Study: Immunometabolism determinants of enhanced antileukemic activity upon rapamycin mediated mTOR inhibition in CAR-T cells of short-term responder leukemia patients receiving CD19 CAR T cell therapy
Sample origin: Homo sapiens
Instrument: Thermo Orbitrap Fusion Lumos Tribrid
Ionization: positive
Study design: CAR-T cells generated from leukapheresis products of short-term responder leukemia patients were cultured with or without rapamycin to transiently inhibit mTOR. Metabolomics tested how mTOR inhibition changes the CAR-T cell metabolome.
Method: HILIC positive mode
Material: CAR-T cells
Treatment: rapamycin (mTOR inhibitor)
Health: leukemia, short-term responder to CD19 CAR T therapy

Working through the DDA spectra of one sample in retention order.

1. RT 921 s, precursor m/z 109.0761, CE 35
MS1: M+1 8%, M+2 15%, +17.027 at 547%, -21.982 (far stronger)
41.0385 35 C3H5+ (loss of C3H4N2)
42.0337 39 C2H4N+ (loss of C4H5N)
43.0542 4 C3H7+ (loss of C3H2N2)
53.0384 7 C4H5+ (loss of C2H4N2)
54.0337 7 C3H4N+ (loss of C3H5N)
55.0540 10 C4H7+ (loss of C2H2N2)
56.0493 6 C3H6N+ (loss of C3H3N)
65.0384 16 C5H5+ (loss of CH4N2)
67.0289 4 C3H3N2+ (loss of C3H6)
67.0414 9
67.0540 15 C5H7+ (loss of CH2N2)
68.0493 67 C4H6N+ (loss of C2H3N)
69.0571 6
79.0541 6
80.0493 6 C5H6N+ (loss of CH3N)
81.0697 12
82.0650 33 C5H8N+ (loss of HCN)
109.0758 100 C6H9N2+ (precursor)
Annotation: Ion formula C6H9N2+; adduct and structure open.

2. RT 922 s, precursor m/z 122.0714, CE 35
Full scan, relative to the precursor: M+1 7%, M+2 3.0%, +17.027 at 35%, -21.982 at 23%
42.0337 28 C2H4N+ (loss of C4H4N2)
53.0385 4 C4H5+ (loss of C2H3N3)
54.0337 42 C3H4N+ (loss of C3H4N2)
60.0228 3
68.0492 5 C4H6N+ (loss of C2H2N2)
75.0657 3
81.0445 36 C4H5N2+ (loss of C2H3N)
82.0523 15
92.9299 3
95.0572 3
95.0602 17 C5H7N2+ (loss of HCN)
95.9690 3
105.0446 4 C6H5N2+ (loss of NH3)
105.9054 3
105.9102 3
107.0481 4
122.0711 100 C6H8N3+ (precursor)
Annotation: Ion formula C6H8N3+; adduct and structure open.

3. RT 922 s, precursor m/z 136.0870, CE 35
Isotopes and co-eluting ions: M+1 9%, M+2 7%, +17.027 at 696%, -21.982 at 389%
41.0385 11 C3H5+ (loss of C4H5N3)
42.0337 92 C2H4N+ (loss of C5H6N2)
54.0336 39 C3H4N+ (loss of C4H6N2)
65.0384 18 C5H5+ (loss of C2H5N3)
67.0290 17 C3H3N2+ (loss of C4H7N)
68.0492 49 C4H6N+ (loss of C3H4N2)
81.0446 11 C4H5N2+ (loss of C3H5N)
91.0540 19
93.0574 11 C6H7N+•
94.0649 44 C6H8N+ (loss of CH2N2)
95.0491 12
95.0602 89 C5H7N2+ (loss of C2H3N)
95.0728 38
96.0681 41
109.0105 59
109.0758 69 C6H9N2+ (loss of HCN)
119.0351 40
136.0867 100 C7H10N3+ (precursor)
Annotation: Ion formula C7H10N3+; adduct and structure open.

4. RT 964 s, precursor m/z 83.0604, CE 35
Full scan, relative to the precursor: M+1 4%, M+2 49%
42.0337 100 C2H4N+ (loss of C2H3N)
83.0602 5 C4H7N2+ (precursor)
Annotation: Ion formula C4H7N2+; adduct and structure open.
